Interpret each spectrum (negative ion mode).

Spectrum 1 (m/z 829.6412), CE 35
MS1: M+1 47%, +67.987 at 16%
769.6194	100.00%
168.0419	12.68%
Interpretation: Lipid SM 40:2;O2 (C45H89N2O6P, [M+HCOO]-); chains and positions are not fixed. Confidence 0.91. It comes off at 8.5 min.
Peaks:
769.6194: C44H86N2O6P- (C2H4O2 lost)
168.0419: C4H11NO4P-

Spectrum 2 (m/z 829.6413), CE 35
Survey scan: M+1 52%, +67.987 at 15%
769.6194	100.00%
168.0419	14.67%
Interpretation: SM 40:2;O2, C45H89N2O6P, [M+HCOO]-; sphingomyelin by its class-specific fragments. It comes off at 8.5 min.
Peaks:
769.6194: C44H86N2O6P- (C2H4O2 lost)
168.0419: C4H11NO4P-

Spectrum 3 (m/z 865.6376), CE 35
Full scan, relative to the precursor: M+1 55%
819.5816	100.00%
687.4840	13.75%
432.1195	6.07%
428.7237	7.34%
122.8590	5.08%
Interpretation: Composition C47H91N2NaO8P-; not identified further. This ion alone may not settle the call. Confidence 0.96. It comes off at 8.5 min.
Peaks:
819.5816: C46H85NaO8P- (CH6N2 lost)

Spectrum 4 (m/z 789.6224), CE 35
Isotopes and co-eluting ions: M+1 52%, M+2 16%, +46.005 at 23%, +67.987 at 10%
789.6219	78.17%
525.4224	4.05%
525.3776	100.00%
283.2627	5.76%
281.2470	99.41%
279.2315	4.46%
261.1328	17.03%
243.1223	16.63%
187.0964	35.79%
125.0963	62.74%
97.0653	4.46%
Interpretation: Best ion formula, uncertain: C48H85O8-. It comes off at 8.6 min.
Peaks:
789.6219: precursor
525.3776: C30H53O7-
283.2627: C18H35O2-
281.2470: C18H33O2-
279.2315: C18H31O2-
261.1328: C12H21O6-
243.1223: C12H19O5-
187.0964: C9H15O4-
125.0963: C8H13O-
97.0653: C6H9O-

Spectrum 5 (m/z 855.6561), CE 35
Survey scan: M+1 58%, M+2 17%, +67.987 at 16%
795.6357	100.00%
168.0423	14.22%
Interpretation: Lipid SM 42:3;O2 (C47H91N2O6P, [M+HCOO]-); chains and positions are not fixed. Confidence 0.98. It comes off at 8.5 min.
Peaks:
795.6357: C46H88N2O6P- (C2H4O2 lost)
168.0423: C4H11NO4P-

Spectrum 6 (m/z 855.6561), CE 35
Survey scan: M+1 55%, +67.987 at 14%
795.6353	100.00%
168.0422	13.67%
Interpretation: Likely formula C47H91N2O6P ([M+HCOO]-, ion C48H92N2O8P-). Class: Sphingolipids. Confidence 0.99. It comes off at 8.4 min.
Peaks:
795.6353: C46H88N2O6P- (C2H4O2 lost)
168.0422: C4H11NO4P-

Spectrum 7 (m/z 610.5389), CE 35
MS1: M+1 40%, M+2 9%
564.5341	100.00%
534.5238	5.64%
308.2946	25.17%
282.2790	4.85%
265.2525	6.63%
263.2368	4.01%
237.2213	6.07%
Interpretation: Composition C37H72NO5-; not identified further. Class: Sphingolipids. Confidence 1.00. It comes off at 8.6 min.
Peaks:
564.5341: C36H70NO3- (CH2O2 lost)
534.5238: C35H68NO2- (C2H4O3 lost)
308.2946: C20H38NO-
282.2790: C18H36NO-
265.2525: C18H33O-
263.2368: C18H31O-
237.2213: C16H29O-

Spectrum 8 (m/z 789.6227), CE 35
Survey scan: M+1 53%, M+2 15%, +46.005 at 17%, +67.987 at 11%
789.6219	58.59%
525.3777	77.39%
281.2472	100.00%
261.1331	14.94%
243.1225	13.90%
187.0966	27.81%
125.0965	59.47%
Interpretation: Best ion formula, uncertain: C48H85O8-. It comes off at 8.5 min.
Peaks:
789.6219: precursor
525.3777: C30H53O7-
281.2472: C18H33O2-
261.1331: C12H21O6-
243.1225: C12H19O5-
187.0966: C9H15O4-
125.0965: C8H13O-

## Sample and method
Source: Homo sapiens
Instrument: Obitrap ID-X Tribrid
Sample: material: tibial bone; time: 2-10 days (fresh, pre-placement); method: HILIC, negative ESI, metabolomics; decomposition stage: Fresh; clinical group: deceased body donor
Dataset: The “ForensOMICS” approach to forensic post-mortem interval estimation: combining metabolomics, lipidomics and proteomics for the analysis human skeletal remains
